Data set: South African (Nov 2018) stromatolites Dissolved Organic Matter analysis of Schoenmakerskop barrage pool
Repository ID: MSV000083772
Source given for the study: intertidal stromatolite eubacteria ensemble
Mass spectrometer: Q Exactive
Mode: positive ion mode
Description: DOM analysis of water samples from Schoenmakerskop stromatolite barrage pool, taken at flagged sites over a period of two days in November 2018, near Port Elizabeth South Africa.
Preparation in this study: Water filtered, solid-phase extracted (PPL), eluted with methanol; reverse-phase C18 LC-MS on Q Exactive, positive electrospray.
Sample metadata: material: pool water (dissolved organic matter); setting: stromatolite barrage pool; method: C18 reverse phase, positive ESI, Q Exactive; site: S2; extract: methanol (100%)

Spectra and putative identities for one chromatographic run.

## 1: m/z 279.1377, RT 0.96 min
(75.027, 9)(C3H7S+)  (84.045, 2)  (86.096, 46)(C5H12N+ (loss of C6H11NO4S))
(130.050, 14)(C5H8NO3+ (loss of C6H15NOS))  (132.102, 3)  (139.076, 3)
(149.024, 12)(C8H5O3+ (loss of C3H18N2OS))  (166.053, 100)(C5H12NO3S+ (loss of C6H11NO))  (180.102, 8)(C10H14NO2+ (loss of CH9NO2S))
(215.139, 26)(C10H19N2O3+ (loss of CH4OS))  (261.086, 2)  (261.124, 3)
(279.136, 73)(C11H23N2O4S+ precursor)
Annotation?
Likely formula C11H22N2O4S ([M+H]+, ion C11H23N2O4S+). Class: Carboxylic acids and derivatives. Confidence 0.97.
Ranked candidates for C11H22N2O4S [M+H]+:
  0.39 Ile-Met(O), CCC(C)C(N)C(=O)NC(CC[S+](C)[O-])C(=O)O
  0.18 CC(C)CC(N)C(=O)NC(CCS(C)=O)C(=O)O
  0.43 something else

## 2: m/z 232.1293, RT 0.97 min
(84.045, 5)(C4H6NO+ (loss of C5H12N2O3))  (86.097, 11)(C5H12N+ (loss of C4H6N2O4))  (87.055, 32)(C3H7N2O+ (loss of C6H11NO3))
(98.024, 7)(C4H4NO2+ (loss of C5H14N2O2))  (99.092, 4)  (102.055, 5)(C4H8NO2+ (loss of C5H10N2O2))
(110.024, 10)(C5H4NO2+ (loss of C4H14N2O2))  (114.055, 5)(C5H8NO2+ (loss of C4H10N2O2))  (116.071, 4)(C5H10NO2+ (loss of C4H8N2O2))
(118.086, 14)(C5H12NO2+ (loss of C4H6N2O2))  (127.087, 39)(C6H11N2O+ (loss of C3H7NO3))  (129.102, 13)(C6H13N2O+ (loss of C3H5NO3))
(140.071, 7)(C7H10NO2+ (loss of C2H8N2O2))  (141.103, 7)(C7H13N2O+ (loss of C2H5NO3))  (152.071, 100)(C8H10NO2+ (loss of CH8N2O2))
(155.082, 5)(C7H11N2O2+ (loss of C2H7NO2))  (168.066, 13)(C8H10NO3+ (loss of CH8N2O))  (169.097, 10)(C8H13N2O2+ (loss of CH5NO2))
(172.072, 5)(C6H10N3O3+ (loss of C3H8O))  (172.097, 5)(C8H14NO3+ (loss of CH4N2O))  (173.092, 45)(C7H13N2O3+ (loss of C2H5NO))
(182.081, 5)  (186.124, 18)(C8H16N3O2+ (loss of CH2O2))  (188.120, 7)
(196.060, 6)  (198.076, 84)  (208.955, 6)
(215.102, 31)(C9H15N2O4+ (loss of NH3))
Identity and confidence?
Likely formula C9H17N3O4 ([M+H]+, ion C9H18N3O4+). Confidence 0.96.
Ranked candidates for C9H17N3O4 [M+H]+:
  0.32 Asn-Val, CC(C)C(NC(=O)C(N)CC(N)=O)C(=O)O
  0.68 something else

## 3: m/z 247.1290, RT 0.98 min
(84.045, 11)(C4H6NO+ (loss of C6H13NO4))  (86.097, 100)(C5H12N+ (loss of C5H7NO5))  (102.055, 3)
(118.086, 14)(C5H12NO2+ (loss of C5H7NO3))  (183.113, 30)(C9H15N2O2+ (loss of CH2O2 + H2O))  (229.118, 16)(C10H17N2O4+ (loss of H2O))
(247.128, 4)(C10H19N2O5+ precursor)
What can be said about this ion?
Likely formula C10H18N2O5 ([M+H]+, ion C10H19N2O5+). Class: Carboxylic acids and derivatives. Confidence 0.99.
Ranked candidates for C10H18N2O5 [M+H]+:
  0.14 Ile-Asp, CCC(C)C(N)C(=O)NC(CC(=O)O)C(=O)O
  0.12 Leu-Asp, CC(C)CC(N)C(=O)NC(CC(=O)O)C(=O)O
  0.03 Asp-Ile, CCC(C)C(NC(=O)C(N)CC(=O)O)C(=O)O
  0.71 something else

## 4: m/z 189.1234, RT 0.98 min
(83.049, 2)  (83.060, 2)  (86.096, 75)(C5H12N+ (loss of C3H5NO3))
(100.076, 5)  (104.071, 2)(C4H10NO2+ (loss of C4H7NO))  (112.076, 24)(C6H10NO+ (loss of C2H7NO2))
(118.086, 100)(C5H12NO2+ (loss of C3H5NO))  (127.032, 3)  (128.053, 3)
(129.074, 2)  (129.102, 4)(C6H13N2O+ (loss of C2H4O2))  (143.118, 31)(C7H15N2O+ (loss of CH2O2))
(145.076, 2)  (171.022, 2)  (171.063, 5)
(171.113, 11)(C8H15N2O2+ (loss of H2O))  (189.123, 15)(C8H17N2O3+ precursor)
Which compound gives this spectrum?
Level 3: related to the [M+H]+ ion of Gly-Val, CC(C)C(NC(=O)CN)C(=O)O, with +CH2 (+14.0157 Da). Formula C8H16N2O3, [M+H]+. The scaffold is a hypothesis.

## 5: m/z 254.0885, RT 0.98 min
(166.072, 5)(C6H8N5O+ (loss of C3H4O3))  (171.014, 8)(C4H3N4O4+ (loss of C5H9N))  (180.088, 3)
(182.067, 3)  (192.052, 19)(C7H6N5O2+ (loss of C2H6O2))  (194.067, 100)(C7H8N5O2+ (loss of C2H4O2))
(195.051, 3)  (208.083, 6)(C8H10N5O2+ (loss of CH2O2))  (210.062, 8)(C7H8N5O3+ (loss of C2H4O))
(218.067, 4)  (236.078, 21)(C9H10N5O3+ (loss of H2O))  (254.088, 15)(C9H12N5O4+ precursor)
Identity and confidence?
Likely formula C9H11N5O4 ([M+H]+, ion C9H12N5O4+). Confidence 0.98.

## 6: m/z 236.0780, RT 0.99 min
(84.044, 3)  (126.055, 6)(C6H8NO2+ (loss of C3H2N4O))  (138.055, 2)
(146.060, 5)  (150.055, 3)  (166.073, 4)(C6H8N5O+ (loss of C3H2O2))
(178.087, 2)  (190.084, 3)  (193.059, 5)
(194.067, 100)(C7H8N5O2+ (loss of C2H2O))  (208.082, 4)(C8H10N5O2+ (loss of CO))  (218.066, 3)
(218.083, 8)  (218.118, 4)
What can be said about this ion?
Ion formula C9H10N5O3+; adduct and structure open. Class: Pteridines and derivatives. Confidence 0.98.

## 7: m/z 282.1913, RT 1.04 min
(86.097, 73)(C5H12N+ (loss of C7H16O6))  (132.102, 100)(C6H14NO2+ (loss of C6H14O4))  (136.062, 6)
(201.076, 2)  (264.133, 2)
What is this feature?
Likely formula C12H27NO6 ([M+H]+, ion C12H28NO6+). Confidence 0.94.
Ranked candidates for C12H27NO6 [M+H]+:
  0.12 OCCOCCOCCOCCN(CCO)CCO
  0.06 OCCOCCNCCOCCOCCOCCO
  0.82 something else

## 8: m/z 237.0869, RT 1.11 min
(146.060, 100)(C9H8NO+ (loss of C2H5NO3))  (191.082, 3)  (193.133, 2)
(209.128, 2)  (219.077, 5)(C11H11N2O3+ (loss of H2O))  (219.113, 5)
(237.087, 19)(C11H13N2O4+ precursor)
Which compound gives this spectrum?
Ion formula C11H13N2O4+; adduct and structure open. Confidence 0.99.
Ranked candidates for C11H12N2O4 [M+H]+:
  0.34 3-(3-hydroxy-2-oxo-2,3-dihydro-1H-indol-3-yl)-alanine, NC(CC1(O)C(=O)Nc2ccccc21)C(=O)O
  0.06 O=C(O)C(Cc1c[nH]c2ccc(O)cc12)NO
  0.04 Formylkynurenine, NC(CC(=O)c1ccccc1NC=O)C(=O)O
  0.56 something else

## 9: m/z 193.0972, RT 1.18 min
(81.034, 3)(C5H5O+ (loss of C5H8N2O))  (86.060, 12)(C4H8NO+ (loss of C6H5NO))  (87.044, 2)(C4H7O2+ (loss of C6H6N2))
(98.060, 1)(C5H8NO+ (loss of C5H5NO))  (106.065, 1)(C7H8N+ (loss of C3H5NO2))  (107.960, 4)
(108.044, 8)(C6H6NO+ (loss of C4H7NO))  (119.085, 1)(C9H11+ (loss of CH2N2O2))  (126.055, 3)(C6H8NO2+ (loss of C4H5N))
(133.075, 1)(C8H9N2+ (loss of C2H4O2))  (133.101, 1)  (146.060, 10)(C9H8NO+ (loss of CH5NO))
(147.080, 1)  (147.091, 3)(C9H11N2+ (loss of CH2O2))  (148.075, 1)(C9H10NO+ (loss of CH3NO))
(149.107, 1)(C9H13N2+ (loss of CO2))  (151.086, 1)(C8H11N2O+ (loss of C2H2O))  (151.950, 1)
(152.070, 1)(C8H10NO2+ (loss of C2H3N))  (158.059, 1)(C10H8NO+ (loss of H2O + NH3))  (165.066, 1)(C8H9N2O2+ (loss of C2H4))
(165.102, 1)(C9H13N2O+ (loss of CO))  (169.960, 1)  (175.050, 1)
(175.074, 1)  (175.087, 3)(C10H11N2O+ (loss of H2O))  (176.070, 2)(C10H10NO2+ (loss of NH3))
(193.097, 100)(C10H13N2O2+ precursor)
Annotation?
Ion formula C10H13N2O2+; adduct and structure open. Confidence 0.97.

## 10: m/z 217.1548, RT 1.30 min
(81.070, 3)(C6H9+ (loss of C4H12N2O3))  (83.049, 4)(C5H7O+ (loss of C5H14N2O2))  (84.081, 4)(C5H10N+ (loss of C5H11NO3))
(85.028, 4)(C4H5O2+ (loss of C6H16N2O))  (93.070, 3)(C7H9+ (loss of C3H12N2O3))  (95.049, 4)(C6H7O+ (loss of C4H14N2O2))
(97.064, 5)(C6H9O+ (loss of C4H12N2O2))  (100.075, 4)(C5H10NO+ (loss of C5H11NO2))  (107.085, 3)(C8H11+ (loss of C2H10N2O3))
(109.065, 5)(C7H9O+ (loss of C3H12N2O2))  (111.044, 4)(C6H7O2+ (loss of C4H14N2O))  (112.075, 5)(C6H10NO+ (loss of C4H11NO2))
(114.091, 13)(C6H12NO+ (loss of C4H9NO2))  (118.086, 38)(C5H12NO2+ (loss of C5H9NO))  (125.059, 5)(C7H9O2+ (loss of C3H12N2O))
(131.117, 6)(C6H15N2O+ (loss of C4H6O2))  (135.080, 4)(C9H11O+ (loss of CH10N2O2))  (139.075, 6)(C8H11O2+ (loss of C2H10N2O))
(153.054, 4)  (157.085, 4)(C8H13O3+ (loss of C2H8N2))  (157.097, 5)(C7H13N2O2+ (loss of C3H8O))
(158.081, 3)(C7H12NO3+ (loss of C3H9N))  (171.149, 21)(C9H19N2O+ (loss of CH2O2))  (172.096, 4)(C8H14NO3+ (loss of C2H7N))
(173.107, 4)  (199.086, 10)  (199.145, 5)
(217.154, 100)(C10H21N2O3+ precursor)
Which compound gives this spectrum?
Likely formula C10H20N2O3 ([M+H]+, ion C10H21N2O3+). Class: Carboxylic acids and derivatives. Confidence 0.96.

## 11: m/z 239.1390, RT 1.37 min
(83.049, 1)(C5H7O+ (loss of C7H12N2O2))  (84.081, 2)(C5H10N+ (loss of C7H9NO3))  (89.060, 2)
(91.054, 1)(C7H7+ (loss of C5H12N2O3))  (95.085, 1)(C7H11+ (loss of C5H8N2O3))  (105.033, 1)(C7H5O+ (loss of C5H14N2O2))
(107.085, 1)(C8H11+ (loss of C4H8N2O3))  (133.101, 1)(C10H13+ (loss of C2H6N2O3))  (136.076, 14)(C8H10NO+ (loss of C4H9NO2))
(137.096, 1)(C9H13O+ (loss of C3H6N2O2))  (147.043, 1)(C9H7O2+ (loss of C3H12N2O))  (165.054, 6)(C9H9O3+ (loss of C3H10N2))
(165.066, 1)(C8H9N2O2+ (loss of C4H10O))  (175.123, 2)(C11H15N2+ (loss of CH2O2 + H2O))  (179.082, 2)(C9H11N2O2+ (loss of C3H8O))
(179.106, 2)(C11H15O2+ (loss of CH4N2O))  (179.118, 1)(C10H15N2O+ (loss of C2H4O2))  (181.097, 2)(C9H13N2O2+ (loss of C3H6O))
(182.081, 8)(C9H12NO3+ (loss of C3H7N))  (193.097, 8)(C10H13N2O2+ (loss of C2H6O))  (193.134, 3)(C11H17N2O+ (loss of CH2O2))
(194.081, 1)(C10H12NO3+ (loss of C2H7N))  (195.112, 1)(C10H15N2O2+ (loss of C2H4O))  (195.149, 1)(C11H19N2O+ (loss of CO2))
(221.055, 1)  (221.093, 7)  (221.130, 4)
(239.139, 100)(C12H19N2O3+ precursor)
Annotation?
Ion formula C12H19N2O3+; adduct and structure open. Confidence 0.98.

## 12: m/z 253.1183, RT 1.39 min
(84.081, 3)  (120.081, 90)(C8H10N+ (loss of C4H7NO4))  (136.076, 7)(C8H10NO+ (loss of C4H7NO3))
(148.112, 4)(C10H14N+ (loss of C2H3NO4))  (162.055, 2)  (165.054, 5)(C9H9O3+ (loss of C3H8N2O))
(182.081, 10)(C9H12NO3+ (loss of C3H5NO))  (189.057, 2)  (191.118, 2)
(193.097, 3)  (195.113, 2)  (207.078, 2)
(207.113, 8)(C11H15N2O2+ (loss of CH2O2))  (207.150, 3)  (208.097, 2)
(209.129, 2)  (221.086, 4)  (235.073, 4)
(235.108, 11)(C12H15N2O3+ (loss of H2O))  (235.144, 2)  (253.119, 100)(C12H17N2O4+ precursor)
Annotation?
Likely formula C12H16N2O4 ([M+H]+, ion C12H17N2O4+). Confidence 0.79.

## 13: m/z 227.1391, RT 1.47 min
(82.065, 4)(C5H8N+ (loss of C6H11NO3))  (84.045, 8)(C4H6NO+ (loss of C7H13NO2))  (96.044, 2)(C5H6NO+ (loss of C6H13NO2))
(96.081, 3)(C6H10N+ (loss of C5H9NO3))  (97.065, 2)(C6H9O+ (loss of C5H10N2O2))  (98.060, 2)(C5H8NO+ (loss of C6H11NO2))
(107.086, 2)(C8H11+ (loss of C3H8N2O3))  (116.071, 14)(C5H10NO2+ (loss of C6H9NO))  (125.071, 5)(C6H9N2O+ (loss of C5H10O2))
(126.055, 2)(C6H8NO2+ (loss of C5H11NO))  (138.066, 3)  (138.128, 20)(C9H16N+ (loss of C2H3NO3))
(139.086, 2)(C7H11N2O+ (loss of C4H8O2))  (153.066, 16)(C7H9N2O2+ (loss of C4H10O))  (164.107, 7)(C10H14NO+ (loss of CH5NO2))
(167.069, 2)(C9H11O3+ (loss of C2H8N2))  (167.081, 6)(C8H11N2O2+ (loss of C3H8O))  (169.085, 3)(C9H13O3+ (loss of C2H6N2))
(181.032, 2)  (181.049, 5)  (181.098, 4)(C9H13N2O2+ (loss of C2H6O))
(181.133, 9)(C10H17N2O+ (loss of CH2O2))  (182.081, 2)(C9H12NO3+ (loss of C2H7N))  (182.118, 9)(C10H16NO2+ (loss of CH3NO))
(192.102, 6)(C11H14NO2+ (loss of H2O + NH3))  (209.092, 4)  (209.128, 36)(C11H17N2O2+ (loss of H2O))
(227.139, 100)(C11H19N2O3+ precursor)
Identity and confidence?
Likely formula C11H18N2O3 ([M+H]+, ion C11H19N2O3+). Confidence 0.77.

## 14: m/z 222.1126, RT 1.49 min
(81.034, 4)(C5H5O+ (loss of C7H11NO2))  (96.044, 7)(C5H6NO+ (loss of C7H10O2))  (108.044, 13)(C6H6NO+ (loss of C6H10O2))
(115.050, 5)  (119.049, 2)(C8H7O+ (loss of C4H9NO2))  (120.081, 4)(C8H10N+ (loss of C4H6O3))
(125.023, 2)(C6H5O3+ (loss of C6H11N))  (126.027, 2)  (126.055, 10)(C6H8NO2+ (loss of C6H8O))
(136.076, 1)(C8H10NO+ (loss of C4H6O2))  (138.055, 2)(C7H8NO2+ (loss of C5H8O))  (148.076, 3)(C9H10NO+ (loss of C3H6O2))
(150.055, 2)(C8H8NO2+ (loss of C4H8O))  (150.091, 1)(C9H12NO+ (loss of C3H4O2))  (151.050, 6)
(162.055, 2)(C9H8NO2+ (loss of C3H8O))  (164.070, 2)(C9H10NO2+ (loss of C3H6O))  (176.070, 9)(C10H10NO2+ (loss of C2H6O))
(176.107, 4)(C11H14NO+ (loss of CH2O2))  (177.102, 1)  (178.086, 2)(C10H12NO2+ (loss of C2H4O))
(178.122, 2)(C11H16NO+ (loss of CO2))  (180.064, 2)  (194.080, 8)(C10H12NO3+ (loss of C2H4))
(204.063, 5)  (204.101, 10)(C12H14NO2+ (loss of H2O))  (205.097, 2)
(222.113, 100)(C12H16NO3+ precursor)
Best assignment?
Likely formula C12H15NO3 ([M+H]+, ion C12H16NO3+). Confidence 0.77.

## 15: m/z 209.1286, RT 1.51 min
(84.081, 1)(C5H10N+ (loss of C6H7NO2))  (94.065, 24)(C6H8N+ (loss of C5H9NO2))  (99.008, 3)
(103.039, 1)  (104.050, 1)(C7H6N+ (loss of C4H11NO2))  (110.060, 1)(C6H8NO+ (loss of C5H9NO))
(118.065, 3)(C8H8N+ (loss of C3H9NO2))  (120.044, 5)(C7H6NO+ (loss of C4H11NO))  (121.040, 1)(C6H5N2O+ (loss of C5H12O))
(122.060, 2)(C7H8NO+ (loss of C4H9NO))  (132.044, 1)(C8H6NO+ (loss of C3H11NO))  (135.080, 1)
(136.076, 10)(C8H10NO+ (loss of C3H7NO))  (146.060, 16)(C9H8NO+ (loss of C2H9NO))  (149.096, 1)(C10H13O+ (loss of CH4N2O))
(150.055, 7)(C8H8NO2+ (loss of C3H9N))  (152.070, 3)(C8H10NO2+ (loss of C3H7N))  (163.086, 4)(C9H11N2O+ (loss of C2H6O))
(163.123, 2)(C10H15N2+ (loss of CH2O2))  (164.070, 5)(C9H10NO2+ (loss of C2H7N))  (174.055, 9)
(181.097, 2)(C9H13N2O2+ (loss of C2H4))  (181.133, 1)  (191.081, 13)
(191.118, 3)(C11H15N2O+ (loss of H2O))  (192.065, 17)  (192.102, 1)(C11H14NO2+ (loss of NH3))
(209.128, 100)(C11H17N2O2+ precursor)
Best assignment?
Ion formula C11H17N2O2+; adduct and structure open. Confidence 0.99.

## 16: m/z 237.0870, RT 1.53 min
(81.070, 5)  (84.081, 7)(C5H10N+ (loss of C6H3NO4))  (94.065, 49)(C6H8N+ (loss of C5H5NO4))
(99.008, 9)(C4H3O3+ (loss of C7H10N2O))  (104.049, 5)(C7H6N+ (loss of C4H7NO4))  (118.065, 22)(C8H8N+ (loss of C3H5NO4))
(120.044, 12)(C7H6NO+ (loss of C4H7NO3))  (132.044, 4)(C8H6NO+ (loss of C3H7NO3))  (136.076, 100)(C8H10NO+ (loss of C3H3NO3))
(146.060, 90)(C9H8NO+ (loss of C2H5NO3))  (149.096, 5)  (150.055, 36)(C8H8NO2+ (loss of C3H5NO2))
(163.087, 9)(C9H11N2O+ (loss of C2H2O3))  (164.071, 31)(C9H10NO2+ (loss of C2H3NO2))  (174.055, 81)(C10H8NO2+ (loss of CH5NO2))
(177.102, 11)  (178.086, 14)  (191.082, 12)(C10H11N2O2+ (loss of CH2O2))
(191.118, 11)  (192.065, 89)(C10H10NO3+ (loss of CH3NO))  (193.133, 5)
(195.076, 6)  (202.050, 30)(C11H8NO3+ (loss of H2O + NH3))  (209.093, 6)
(219.076, 13)  (219.114, 23)  (220.060, 31)(C11H10NO4+ (loss of NH3))
(237.089, 47)(C11H13N2O4+ precursor)
Which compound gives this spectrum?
Putatively Formylkynurenine (C11H12N2O4, [M+H]+): NC(CC(=O)c1ccccc1NC=O)C(=O)O

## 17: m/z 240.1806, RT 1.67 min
(89.060, 48)(C4H9O2+ (loss of C6H17NO3))  (103.039, 3)  (107.070, 6)(C4H11O3+ (loss of C6H15NO2))
(133.086, 30)  (151.097, 5)(C6H15O4+ (loss of C4H11NO))  (177.112, 7)(C8H17O4+ (loss of C2H9NO))
(195.123, 100)(C8H19O5+ (loss of C2H7N))
Identity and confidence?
Likely formula C10H22O5 ([M+NH4]+, ion C10H26NO5+). Confidence 0.94.
Ranked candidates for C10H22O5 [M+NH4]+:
  0.43 3,6,9,12-Tetraoxatetradecan-1-ol, CCOCCOCCOCCOCCO
  0.57 something else

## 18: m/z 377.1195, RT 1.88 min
(85.028, 11)(C4H5O2+)  (86.097, 3)  (97.028, 6)(C5H5O2+)
(106.029, 3)  (108.044, 21)(C6H6NO+)  (122.097, 6)(C8H12N+)
(125.023, 48)(C6H5O3+)  (126.128, 2)  (127.039, 3)
(134.024, 47)(C7H4NO2+)  (145.049, 3)  (152.034, 9)(C7H6NO3+)
(153.018, 38)(C7H5O4+)  (154.050, 3)  (162.018, 68)
(171.029, 4)  (180.029, 100)(C8H6NO4+ (loss of C6H15NO6))  (182.117, 4)
(198.039, 18)(C8H8NO5+ (loss of C6H13NO5))  (313.116, 2)  (315.137, 3)
(317.114, 2)  (333.146, 4)  (333.185, 3)
(342.138, 2)  (359.086, 3)  (359.127, 11)
(359.164, 4)
Annotation?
Likely formula C14H17NO10 ([M+NH4]+, ion C14H21N2O10+). Confidence 0.98.
Ranked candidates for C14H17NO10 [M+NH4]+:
  0.10 Triglochinin, N#CC(OC1OC(CO)C(O)C(O)C1O)=C(C=CC(=O)O)CC(=O)O
  0.05 N#CC(=CC=C(CC(=O)O)C(=O)O)OC1OC(CO)C(O)C(O)C1O
  0.85 something else

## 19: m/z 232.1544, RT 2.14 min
(85.028, 100)(C4H5O2+ (loss of C7H17NO2))  (86.096, 9)(C5H12N+ (loss of C6H10O4))  (87.100, 7)
(99.044, 2)  (144.102, 3)  (173.078, 18)
(185.988, 2)  (186.124, 2)  (188.115, 2)
What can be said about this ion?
Ion formula C11H22NO4+; adduct and structure open. Class: Fatty Acyls. Confidence 1.00.

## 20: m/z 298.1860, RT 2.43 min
(84.081, 6)  (87.044, 21)(C4H7O2+)  (89.060, 35)(C4H9O2+)
(99.044, 5)(C5H7O2+ (loss of C7H21NO5))  (103.039, 64)(C4H7O3+ (loss of C8H21NO4))  (103.075, 5)(C5H11O2+ (loss of C7H17NO5))
(121.086, 23)(C5H13O3+ (loss of C7H15NO4))  (131.070, 27)(C6H11O3+ (loss of C6H17NO4))  (133.086, 46)(C6H13O3+ (loss of C6H15NO4))
(139.050, 5)  (147.065, 14)(C6H11O4+ (loss of C6H17NO3))  (151.097, 6)(C6H15O4+ (loss of C6H13NO3))
(164.093, 5)  (193.071, 5)  (194.066, 4)
(207.123, 55)(C9H19O5+ (loss of C3H9NO2))  (208.113, 4)  (209.068, 7)
(221.066, 7)  (234.077, 4)  (234.149, 4)
(235.118, 28)(C10H19O6+ (loss of C2H9NO))  (253.128, 100)(C10H21O7+ (loss of C2H7N))  (254.093, 5)
(254.126, 7)  (280.077, 6)  (280.127, 12)
(280.159, 10)
Which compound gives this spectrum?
Likely formula C12H24O7 ([M+NH4]+, ion C12H28NO7+). Class: Carboxylic acids and derivatives. Confidence 0.95.
Ranked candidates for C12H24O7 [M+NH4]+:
  0.48 CCOC(=O)COCCOCCOCCOCCO
  0.52 something else

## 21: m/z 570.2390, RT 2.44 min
(83.049, 7)(C5H7O+)  (84.045, 31)(C4H6NO+)  (85.029, 4)
(85.065, 3)  (95.049, 7)(C6H7O+)  (102.055, 4)(C4H8NO2+)
(104.071, 3)  (113.060, 7)(C6H9O2+)  (128.070, 13)(C6H10NO2+)
(129.055, 3)  (146.081, 100)(C6H12NO3+)  (231.086, 3)
(258.134, 9)(C12H20NO5+)  (276.144, 7)(C12H22NO6+)  (440.177, 16)(C17H30NO12+ (loss of C6H10O3))
Identity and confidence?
Best ion formula, uncertain: C23H40NO15+. Confidence 0.82.

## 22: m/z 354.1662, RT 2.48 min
(97.065, 7)(C6H9O+)  (98.060, 6)(C5H8NO+)  (139.039, 6)(C7H7O3+)
(181.097, 7)(C9H13N2O2+ (loss of C7H11NO4))  (182.082, 6)(C9H12NO3+ (loss of C7H12N2O3))  (190.086, 8)(C11H12NO2+ (loss of C5H12N2O4))
(192.066, 8)(C10H10NO3+ (loss of C6H14N2O3))  (209.092, 16)(C10H13N2O3+ (loss of C6H11NO3))  (210.076, 29)(C10H12NO4+ (loss of C6H12N2O2))
(218.081, 13)(C12H12NO3+ (loss of C4H12N2O3))  (227.103, 35)(C10H15N2O4+ (loss of C6H9NO2))  (235.110, 6)
(236.092, 28)(C12H14NO4+ (loss of C4H10N2O2))  (246.076, 10)(C13H12NO4+ (loss of C3H12N2O2))  (249.124, 9)(C13H17N2O3+ (loss of C3H7NO3))
(267.133, 10)(C13H19N2O4+ (loss of C3H5NO2))  (284.159, 8)  (291.135, 6)
(294.145, 31)(C14H20N3O4+ (loss of C2H4O2))  (295.129, 30)(C14H19N2O5+ (loss of C2H5NO))  (309.145, 8)
(312.155, 100)(C14H22N3O5+ (loss of C2H2O))  (318.143, 12)  (336.110, 14)
(336.154, 23)  (336.185, 6)  (337.141, 17)
(354.166, 86)(C16H24N3O6+ precursor)
Which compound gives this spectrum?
Ion formula C16H24N3O6+; adduct and structure open. Confidence 0.94.
